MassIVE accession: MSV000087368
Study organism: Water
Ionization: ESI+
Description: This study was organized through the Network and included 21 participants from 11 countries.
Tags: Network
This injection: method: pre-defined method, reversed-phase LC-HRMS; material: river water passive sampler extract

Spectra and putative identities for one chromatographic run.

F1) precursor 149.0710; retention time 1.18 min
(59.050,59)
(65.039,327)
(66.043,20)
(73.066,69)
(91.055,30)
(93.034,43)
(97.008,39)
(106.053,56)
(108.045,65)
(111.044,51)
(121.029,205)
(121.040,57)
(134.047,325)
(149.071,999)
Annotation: Ion formula C8H9N2O+; adduct and structure open. (p = 0.94).
Fragment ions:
  m/z 149.071 C8H9N2O+ precursor
  m/z 134.047 C7H6N2O+•
  m/z 121.040 C6H5N2O+ (C2H4 lost)
  m/z 108.045 C6H6NO+ (C2H3N lost)
  m/z 106.053 C6H6N2+•
  m/z 93.034 C6H5O+ (C2H4N2 lost)
  m/z 91.055 C7H7+ (CH2N2O lost)
  m/z 65.039 C5H5+ (C3H4N2O lost)
Possible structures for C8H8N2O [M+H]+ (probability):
  5-methoxybenzimidazole, COc1ccc2nc[nH]c2c1: 34%
  N-methyl-1,3-benzoxazol-2-amine, CNc1nc2ccccc2o1: 14%
  something else: 52%

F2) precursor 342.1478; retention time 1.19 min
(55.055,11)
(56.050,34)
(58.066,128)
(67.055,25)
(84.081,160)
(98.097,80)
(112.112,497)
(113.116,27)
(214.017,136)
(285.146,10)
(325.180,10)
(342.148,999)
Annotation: Putatively Sulpiride (C15H23N3O4S, [M+H]+): CCN1CCCC1CNC(=O)c1cc(S(N)(=O)=O)ccc1OC. (Benzenoids > Benzene and substituted derivatives).
Fragment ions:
  m/z 342.148 C15H24N3O4S+ precursor
  m/z 214.017 C8H8NO4S+ (piece *C(=O)c1cc(S(N)(=O)=O)ccc1OC)
  m/z 112.112 C7H14N+ (piece *CC1CCCN1CC)
  m/z 98.097 C6H12N+ (piece *C1CCCN1CC)
  m/z 84.081 C5H10N+
  m/z 67.055 C5H7+
  m/z 58.066 C3H8N+
  m/z 56.050 C3H6N+
  m/z 55.055 C4H7+

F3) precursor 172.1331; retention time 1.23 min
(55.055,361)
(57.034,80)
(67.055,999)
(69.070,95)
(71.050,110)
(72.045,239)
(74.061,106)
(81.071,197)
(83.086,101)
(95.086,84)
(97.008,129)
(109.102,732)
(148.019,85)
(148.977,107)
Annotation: Ion formula C9H18NO2+; adduct and structure open. (p = 1.00).
Fragment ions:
  m/z 109.102 C8H13+ (CH5NO2 lost)
  m/z 95.086 C7H11+ (C2H7NO2 lost)
  m/z 83.086 C6H11+ (C3H7NO2 lost)
  m/z 81.071 C6H9+ (C3H9NO2 lost)
  m/z 71.050 C4H7O+
  m/z 69.070 C5H9+
  m/z 67.055 C5H7+
  m/z 57.034 C3H5O+
  m/z 55.055 C4H7+

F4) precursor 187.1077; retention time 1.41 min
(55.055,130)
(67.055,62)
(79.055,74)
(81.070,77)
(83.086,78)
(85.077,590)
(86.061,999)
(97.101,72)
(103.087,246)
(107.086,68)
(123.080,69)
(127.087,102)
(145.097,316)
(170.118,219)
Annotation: Likely formula C8H14N2O3 ([M+H]+, ion C8H15N2O3+). (p = 0.94).
Fragment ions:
  m/z 145.097 C6H13N2O2+ (C2H2O lost)
  m/z 127.087 C6H11N2O+ (C2H4O2 lost)
  m/z 103.087 C4H11N2O+ (C4H4O2 lost)
  m/z 97.101 C7H13+ (CH2N2O3 lost)
  m/z 86.061 C4H8NO+
  m/z 85.077 C4H9N2+
  m/z 83.086 C6H11+
  m/z 81.070 C6H9+
  m/z 79.055 C6H7+
  m/z 67.055 C5H7+
  m/z 55.055 C4H7+
Possible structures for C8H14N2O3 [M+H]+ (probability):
  N-[2-(diacetylamino)ethyl]acetamide, CC(=O)NCCN(C(C)=O)C(C)=O: 29%
  something else: 71%

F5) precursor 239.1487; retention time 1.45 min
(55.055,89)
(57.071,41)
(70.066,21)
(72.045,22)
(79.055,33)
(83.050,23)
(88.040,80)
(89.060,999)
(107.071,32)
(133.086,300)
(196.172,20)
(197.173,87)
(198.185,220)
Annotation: Likely formula C10H22O6 ([M+H]+, ion C10H23O6+). (p = 0.95).
Fragment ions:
  m/z 133.086 C6H13O3+
  m/z 89.060 C4H9O2+
  m/z 57.071 C4H9+
  m/z 55.055 C4H7+
Possible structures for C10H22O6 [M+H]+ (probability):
  pentaethylene glycol, OCCOCCOCCOCCOCCO: 35%
  something else: 65%

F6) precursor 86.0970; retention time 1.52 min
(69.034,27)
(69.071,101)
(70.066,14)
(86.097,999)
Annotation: Ion formula C5H12N+; adduct and structure open. (p = 0.91).
Fragment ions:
  m/z 86.097 C5H12N+ precursor
  m/z 70.066 C4H8N+ (CH4 lost)
  m/z 69.071 C5H9+ (NH3 lost)

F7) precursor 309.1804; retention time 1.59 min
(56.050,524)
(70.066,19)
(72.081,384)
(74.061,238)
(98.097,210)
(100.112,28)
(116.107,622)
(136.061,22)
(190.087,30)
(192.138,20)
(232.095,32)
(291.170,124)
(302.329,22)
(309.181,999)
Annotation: Putatively Diacetolol (C16H24N2O4, [M+H]+): CC(=O)Nc1ccc(OCC(O)CNC(C)C)c(C(C)=O)c1.
Fragment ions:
  m/z 309.181 C16H25N2O4+ precursor
  m/z 291.170 C16H23N2O3+ (H2O lost)
  m/z 190.087 C11H12NO2+
  m/z 116.107 C6H14NO+ (piece *CC(O)CNC(C)C)
  m/z 98.097 C6H12N+
  m/z 74.061 C3H8NO+
  m/z 72.081 C4H10N+ (piece *CNC(C)C)
  m/z 56.050 C3H6N+

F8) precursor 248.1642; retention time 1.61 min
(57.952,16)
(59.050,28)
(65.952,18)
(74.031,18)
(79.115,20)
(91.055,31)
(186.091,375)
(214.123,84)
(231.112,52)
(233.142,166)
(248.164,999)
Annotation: Ion formula C15H22NO2+; adduct and structure open. (p = 0.96).
Fragment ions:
  m/z 248.164 C15H22NO2+ precursor
  m/z 233.142 C14H19NO2+•
  m/z 214.123 C14H16NO+ (CH6O lost)
  m/z 186.091 C12H12NO+ (C3H10O lost)
  m/z 91.055 C7H7+
  m/z 59.050 C3H7O+

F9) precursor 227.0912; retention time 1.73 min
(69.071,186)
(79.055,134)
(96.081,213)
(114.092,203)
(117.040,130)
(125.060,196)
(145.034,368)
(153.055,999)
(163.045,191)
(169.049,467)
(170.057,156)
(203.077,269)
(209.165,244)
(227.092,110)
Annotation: Likely formula C11H14O5 ([M+H]+, ion C11H15O5+). (p = 0.92).
Fragment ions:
  m/z 227.092 C11H15O5+ precursor
  m/z 170.057 C8H10O4+•
  m/z 169.049 C8H9O4+ (C3H6O lost)
  m/z 153.055 C8H9O3+ (C3H6O2 lost)
  m/z 125.060 C7H9O2+
  m/z 79.055 C6H7+
  m/z 69.071 C5H9+
Possible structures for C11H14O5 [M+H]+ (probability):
  2,6-dimethoxy-1-acetonylquinol, COC1=CC(=O)C=C(OC)C1(O)CC(C)=O: 46%
  something else: 54%

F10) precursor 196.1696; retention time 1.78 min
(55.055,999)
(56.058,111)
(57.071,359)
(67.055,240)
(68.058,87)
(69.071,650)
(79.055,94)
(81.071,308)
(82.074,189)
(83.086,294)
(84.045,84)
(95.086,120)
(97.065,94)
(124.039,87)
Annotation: Ion formula C12H22NO+; adduct and structure open. (p = 1.00).
Fragment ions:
  m/z 97.065 C6H9O+ (C6H13N lost)
  m/z 95.086 C7H11+
  m/z 84.045 C4H6NO+
  m/z 83.086 C6H11+
  m/z 81.071 C6H9+
  m/z 79.055 C6H7+
  m/z 69.071 C5H9+
  m/z 67.055 C5H7+
  m/z 57.071 C4H9+
  m/z 55.055 C4H7+

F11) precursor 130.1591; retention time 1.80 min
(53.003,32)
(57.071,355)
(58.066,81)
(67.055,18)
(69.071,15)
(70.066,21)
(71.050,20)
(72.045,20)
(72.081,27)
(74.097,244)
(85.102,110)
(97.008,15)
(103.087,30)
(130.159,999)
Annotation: Ion formula C8H20N+; adduct and structure open. (p = 0.97).
Fragment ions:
  m/z 130.159 C8H20N+ precursor
  m/z 85.102 C6H13+ (C2H7N lost)
  m/z 74.097 C4H12N+ (C4H8 lost)
  m/z 72.081 C4H10N+ (C4H10 lost)
  m/z 69.071 C5H9+ (C3H11N lost)
  m/z 58.066 C3H8N+ (C5H12 lost)
  m/z 57.071 C4H9+ (C4H11N lost)

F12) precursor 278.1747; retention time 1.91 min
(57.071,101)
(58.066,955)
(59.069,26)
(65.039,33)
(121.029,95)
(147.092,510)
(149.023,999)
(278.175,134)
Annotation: Ion formula C16H24NO3+; adduct and structure open. (p = 0.98).
Fragment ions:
  m/z 278.175 C16H24NO3+ precursor
  m/z 149.023 C8H5O3+
  m/z 121.029 C7H5O2+
  m/z 58.066 C3H8N+
  m/z 57.071 C4H9+

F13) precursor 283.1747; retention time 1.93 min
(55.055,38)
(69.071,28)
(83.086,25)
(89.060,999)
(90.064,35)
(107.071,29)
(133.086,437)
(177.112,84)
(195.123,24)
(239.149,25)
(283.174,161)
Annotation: [M+H]+ of Hexaethylene glycol (C12H26O7); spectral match. OCCOCCOCCOCCOCCOCCO.
Fragment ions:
  m/z 283.174 C12H27O7+ precursor
  m/z 239.149 C10H23O6+ (C2H4O lost)
  m/z 195.123 C8H19O5+ (piece *OCCOCCOCCOCCO)
  m/z 177.112 C8H17O4+ (piece *CCOCCOCCOCCO)
  m/z 133.086 C6H13O3+ (piece *CCOCCOCCO)
  m/z 89.060 C4H9O2+ (piece *CCOCCO)

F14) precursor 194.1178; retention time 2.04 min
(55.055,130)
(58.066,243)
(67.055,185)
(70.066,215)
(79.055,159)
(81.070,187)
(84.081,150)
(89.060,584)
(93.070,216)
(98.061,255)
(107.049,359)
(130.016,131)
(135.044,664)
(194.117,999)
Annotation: Ion formula C11H16NO2+; adduct and structure open. (p = 1.00).
Fragment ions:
  m/z 194.117 C11H16NO2+ precursor
  m/z 135.044 C8H7O2+ (C3H9N lost)
  m/z 107.049 C7H7O+ (C4H9NO lost)
  m/z 98.061 C5H8NO+ (C6H8O lost)
  m/z 93.070 C7H9+
  m/z 84.081 C5H10N+
  m/z 81.070 C6H9+
  m/z 79.055 C6H7+
  m/z 70.066 C4H8N+
  m/z 67.055 C5H7+
  m/z 58.066 C3H8N+
  m/z 55.055 C4H7+
Possible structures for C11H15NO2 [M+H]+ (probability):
  3,4-Methylenedioxy-N-methylamphetamine (MDMA), CNC(C)Cc1ccc2c(c1)OCO2: 15%
  something else: 85%

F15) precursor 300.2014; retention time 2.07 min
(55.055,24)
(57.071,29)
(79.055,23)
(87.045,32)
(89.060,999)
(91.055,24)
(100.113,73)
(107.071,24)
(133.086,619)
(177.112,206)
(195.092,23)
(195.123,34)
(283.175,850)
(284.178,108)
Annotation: [M+NH4]+ of C12H26O7: Hexaethylene glycol, OCCOCCOCCOCCOCCOCCO. Likely class: Organooxygen compounds. (p = 0.93).
Fragment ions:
  m/z 283.175 C12H27O7+ (NH3 lost)
  m/z 133.086 C6H13O3+ (piece *CCOCCOCCO)
  m/z 89.060 C4H9O2+ (piece *CCOCCO)
Possible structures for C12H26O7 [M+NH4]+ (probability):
  Hexaethylene glycol, OCCOCCOCCOCCOCCOCCO: 93%
  something else: 7%

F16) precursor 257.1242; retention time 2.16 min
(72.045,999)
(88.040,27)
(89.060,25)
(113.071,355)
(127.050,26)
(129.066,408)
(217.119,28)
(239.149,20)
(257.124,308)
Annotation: Ion formula C10H17N4O4+; adduct and structure open. (p = 0.99).
Fragment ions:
  m/z 257.124 C10H17N4O4+ precursor
  m/z 129.066 C5H9N2O2+
  m/z 113.071 C5H9N2O+
  m/z 72.045 C3H6NO+

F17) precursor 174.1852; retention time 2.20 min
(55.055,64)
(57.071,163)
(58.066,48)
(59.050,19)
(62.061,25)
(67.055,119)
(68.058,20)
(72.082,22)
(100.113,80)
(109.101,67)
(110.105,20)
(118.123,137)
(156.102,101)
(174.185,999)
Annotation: Likely formula C10H23NO ([M+H]+, ion C10H24NO+). (p = 0.94).
Fragment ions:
  m/z 174.185 C10H24NO+ precursor
  m/z 118.123 C6H16NO+ (C4H8 lost)
  m/z 100.113 C6H14N+ (C4H10O lost)
  m/z 72.082 C4H10N+
  m/z 67.055 C5H7+
  m/z 62.061 C2H8NO+
  m/z 59.050 C3H7O+
  m/z 58.066 C3H8N+
  m/z 57.071 C4H9+
  m/z 55.055 C4H7+
Possible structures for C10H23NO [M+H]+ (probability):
  2-(dibutylamino)ethanol, CCCCN(CCO)CCCC: 42%
  something else: 58%

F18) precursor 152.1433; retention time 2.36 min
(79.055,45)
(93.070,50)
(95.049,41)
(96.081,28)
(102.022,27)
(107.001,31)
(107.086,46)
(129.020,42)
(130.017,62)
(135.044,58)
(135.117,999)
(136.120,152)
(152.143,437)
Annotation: Ion formula C10H18N+; adduct and structure open. (p = 1.00).
Fragment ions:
  m/z 152.143 C10H18N+ precursor
  m/z 135.117 C10H15+ (NH3 lost)
  m/z 107.086 C8H11+ (C2H7N lost)
  m/z 93.070 C7H9+ (C3H9N lost)
  m/z 79.055 C6H7+ (C4H11N lost)

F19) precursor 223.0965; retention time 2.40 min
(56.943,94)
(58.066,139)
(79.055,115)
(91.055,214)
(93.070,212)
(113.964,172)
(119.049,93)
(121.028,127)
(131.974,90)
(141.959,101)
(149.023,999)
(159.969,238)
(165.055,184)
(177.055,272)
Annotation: Likely formula C12H14O4 ([M+H]+, ion C12H15O4+). (p = 0.96).
Fragment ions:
  m/z 177.055 C10H9O3+ (C2H6O lost)
  m/z 165.055 C9H9O3+ (C3H6O lost)
  m/z 149.023 C8H5O3+ (C4H10O lost)
  m/z 121.028 C7H5O2+
  m/z 119.049 C8H7O+
  m/z 93.070 C7H9+
  m/z 91.055 C7H7+
  m/z 79.055 C6H7+
Possible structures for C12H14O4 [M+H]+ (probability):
  Diethyl phthalate, CCOC(=O)c1ccccc1C(=O)OCC: 27%
  something else: 73%

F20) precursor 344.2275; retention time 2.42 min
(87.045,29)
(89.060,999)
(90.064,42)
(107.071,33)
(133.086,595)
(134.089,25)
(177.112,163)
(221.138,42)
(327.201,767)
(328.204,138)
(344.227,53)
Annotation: [M+NH4]+ of C14H30O8: heptaethylene glycol, OCCOCCOCCOCCOCCOCCOCCO. (p = 0.96).
Fragment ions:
  m/z 344.227 C14H34NO8+ precursor
  m/z 177.112 C8H17O4+ (piece *CCOCCOCCOCCO)
  m/z 133.086 C6H13O3+ (piece *CCOCCOCCO)
  m/z 89.060 C4H9O2+ (piece *CCOCCO)
Possible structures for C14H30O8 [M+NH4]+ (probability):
  heptaethylene glycol, OCCOCCOCCOCCOCCOCCOCCO: 96%
  something else: 4%

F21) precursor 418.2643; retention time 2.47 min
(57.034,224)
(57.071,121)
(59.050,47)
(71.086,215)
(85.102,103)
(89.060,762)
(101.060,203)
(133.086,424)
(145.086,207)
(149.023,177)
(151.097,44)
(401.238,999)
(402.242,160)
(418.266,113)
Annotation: Likely formula C17H36O10 ([M+NH4]+, ion C17H40NO10+). Likely class: Glycerolipids. (p = 0.94).
Fragment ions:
  m/z 418.266 C17H40NO10+ precursor
  m/z 401.238 C17H37O10+ (NH3 lost)
  m/z 151.097 C6H15O4+
  m/z 149.023 C8H5O3+
  m/z 145.086 C7H13O3+
  m/z 133.086 C6H13O3+
  m/z 101.060 C5H9O2+
  m/z 89.060 C4H9O2+
  m/z 85.102 C6H13+
  m/z 71.086 C5H11+
  m/z 59.050 C3H7O+
  m/z 57.071 C4H9+
  m/z 57.034 C3H5O+
Possible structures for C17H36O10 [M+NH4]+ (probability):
  OCCOCCOCCOCCOCCOCC(O)COCCOCCO (in silico): 8%
  OCCOCCOCCOCCOCC(O)COCCOCCOCCO (in silico): 7%
  something else: 85%

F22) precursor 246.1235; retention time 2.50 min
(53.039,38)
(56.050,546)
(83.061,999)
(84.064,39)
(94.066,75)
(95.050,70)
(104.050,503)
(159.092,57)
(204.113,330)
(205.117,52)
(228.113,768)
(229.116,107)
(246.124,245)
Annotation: [M+H]+ of 4-Acetamidoantipyrine (C13H15N3O2); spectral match. CC(=O)Nc1c(C)n(C)n(-c2ccccc2)c1=O. Class: Organoheterocyclic compounds > Azoles.
Fragment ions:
  m/z 246.124 C13H16N3O2+ precursor
  m/z 228.113 C13H14N3O+ (H2O lost)
  m/z 204.113 C11H14N3O+ (C2H2O lost)
  m/z 159.092 C10H11N2+ (C3H5NO2 lost)
  m/z 104.050 C7H6N+
  m/z 95.050 C6H7O+
  m/z 94.066 C6H8N+
  m/z 83.061 C4H7N2+
  m/z 56.050 C3H6N+

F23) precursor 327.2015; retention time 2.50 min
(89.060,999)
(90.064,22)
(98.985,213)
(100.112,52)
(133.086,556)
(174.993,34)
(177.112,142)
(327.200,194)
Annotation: [M+H]+ of C14H30O8: heptaethylene glycol, OCCOCCOCCOCCOCCOCCOCCO. Likely class: Organooxygen compounds. (p = 0.97).
Fragment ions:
  m/z 327.200 C14H31O8+ precursor
  m/z 177.112 C8H17O4+ (piece *CCOCCOCCOCCO)
  m/z 133.086 C6H13O3+ (piece *CCOCCOCCO)
  m/z 89.060 C4H9O2+ (piece *CCOCCO)
Possible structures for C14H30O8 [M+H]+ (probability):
  heptaethylene glycol, OCCOCCOCCOCCOCCOCCOCCO: 97%
  something else: 3%

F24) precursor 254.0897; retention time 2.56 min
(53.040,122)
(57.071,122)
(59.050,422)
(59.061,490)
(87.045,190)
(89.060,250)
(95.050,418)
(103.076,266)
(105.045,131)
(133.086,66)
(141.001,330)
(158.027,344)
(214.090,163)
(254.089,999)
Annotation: [M+Na]+ of C12H13N3O2: 4-Formylaminoantipyrine, Cc1c(NC=O)c(=O)n(-c2ccccc2)n1C. Likely class: Azoles. Another ion of the same compound would help confirm this. (p = 0.93).
Fragment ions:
  m/z 254.089 C12H13N3NaO2+ precursor
  m/z 105.045 C6H5N2+
  m/z 95.050 C6H7O+
  m/z 87.045 C4H7O2+
  m/z 59.061 C2H7N2+
  m/z 59.050 C3H7O+
  m/z 57.071 C4H9+
  m/z 53.040 C4H5+

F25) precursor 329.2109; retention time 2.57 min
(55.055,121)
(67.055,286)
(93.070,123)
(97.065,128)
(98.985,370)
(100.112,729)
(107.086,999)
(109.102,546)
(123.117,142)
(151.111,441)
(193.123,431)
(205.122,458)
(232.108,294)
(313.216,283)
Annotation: Ion formula C21H29O3+; adduct and structure open. (p = 0.98).
Fragment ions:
  m/z 193.123 C12H17O2+
  m/z 151.111 C10H15O+
  m/z 123.117 C9H15+
  m/z 109.102 C8H13+
  m/z 107.086 C8H11+
  m/z 97.065 C6H9O+
  m/z 93.070 C7H9+
  m/z 67.055 C5H7+
  m/z 55.055 C4H7+

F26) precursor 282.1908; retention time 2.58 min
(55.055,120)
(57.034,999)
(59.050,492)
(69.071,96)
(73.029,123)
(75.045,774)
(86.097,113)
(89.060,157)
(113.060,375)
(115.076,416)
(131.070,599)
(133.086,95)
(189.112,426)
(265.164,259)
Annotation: Likely formula C12H24O6 ([M+NH4]+, ion C12H28NO6+). (p = 0.99).
Fragment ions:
  m/z 189.112 C9H17O4+ (C3H11NO2 lost)
  m/z 133.086 C6H13O3+
  m/z 131.070 C6H11O3+
  m/z 115.076 C6H11O2+
  m/z 113.060 C6H9O2+
  m/z 89.060 C4H9O2+
  m/z 75.045 C3H7O2+
  m/z 73.029 C3H5O2+
  m/z 69.071 C5H9+
  m/z 59.050 C3H7O+
  m/z 57.034 C3H5O+
  m/z 55.055 C4H7+

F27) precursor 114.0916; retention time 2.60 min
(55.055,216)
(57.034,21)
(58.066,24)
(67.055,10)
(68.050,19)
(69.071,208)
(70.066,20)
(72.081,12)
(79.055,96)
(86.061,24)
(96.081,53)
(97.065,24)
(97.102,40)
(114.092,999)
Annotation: Ion formula C6H12NO+; adduct and structure open. May be an in-source fragment. (p = 1.00).
Fragment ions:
  m/z 114.092 C6H12NO+ precursor
  m/z 97.065 C6H9O+ (NH3 lost)
  m/z 96.081 C6H10N+ (H2O lost)
  m/z 86.061 C4H8NO+ (C2H4 lost)
  m/z 79.055 C6H7+ (H2O + NH3 lost)
  m/z 72.081 C4H10N+ (C2H2O lost)
  m/z 70.066 C4H8N+ (C2H4O lost)
  m/z 69.071 C5H9+ (CH3NO lost)
  m/z 68.050 C4H6N+ (C2H6O lost)
  m/z 67.055 C5H7+ (CH5NO lost)
  m/z 58.066 C3H8N+ (C3H4O lost)
  m/z 57.034 C3H5O+ (C3H7N lost)
  m/z 55.055 C4H7+ (C2H5NO lost)

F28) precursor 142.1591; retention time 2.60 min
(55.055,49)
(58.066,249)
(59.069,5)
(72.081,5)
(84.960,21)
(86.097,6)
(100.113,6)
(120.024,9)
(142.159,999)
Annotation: Ion formula C9H20N+; adduct and structure open. (p = 0.99).
Fragment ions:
  m/z 142.159 C9H20N+ precursor
  m/z 58.066 C3H8N+ (C6H12 lost)
  m/z 55.055 C4H7+ (C5H13N lost)

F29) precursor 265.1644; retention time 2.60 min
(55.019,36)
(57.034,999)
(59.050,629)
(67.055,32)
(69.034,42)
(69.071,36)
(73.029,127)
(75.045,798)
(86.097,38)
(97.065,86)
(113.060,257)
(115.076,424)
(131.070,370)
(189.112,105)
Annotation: Ion formula C12H25O6+; adduct and structure open. (p = 1.00).
Fragment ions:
  m/z 189.112 C9H17O4+ (C3H8O2 lost)
  m/z 131.070 C6H11O3+
  m/z 115.076 C6H11O2+
  m/z 113.060 C6H9O2+
  m/z 97.065 C6H9O+
  m/z 75.045 C3H7O2+
  m/z 73.029 C3H5O2+
  m/z 69.034 C4H5O+
  m/z 59.050 C3H7O+
  m/z 57.034 C3H5O+

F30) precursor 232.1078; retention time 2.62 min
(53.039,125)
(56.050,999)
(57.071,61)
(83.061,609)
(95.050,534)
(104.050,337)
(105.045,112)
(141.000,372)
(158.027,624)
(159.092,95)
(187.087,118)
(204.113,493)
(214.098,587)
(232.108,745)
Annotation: Ion formula C12H14N3O2+; adduct and structure open. Likely class: Azoles. (p = 1.00).
Fragment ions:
  m/z 232.108 C12H14N3O2+ precursor
  m/z 214.098 C12H12N3O+ (H2O lost)
  m/z 204.113 C11H14N3O+ (CO lost)
  m/z 187.087 C11H11N2O+ (CH3NO lost)
  m/z 159.092 C10H11N2+ (C2H3NO2 lost)
  m/z 105.045 C6H5N2+
  m/z 104.050 C7H6N+
  m/z 95.050 C6H7O+
  m/z 83.061 C4H7N2+
  m/z 57.071 C4H9+
  m/z 56.050 C3H6N+
  m/z 53.039 C4H5+
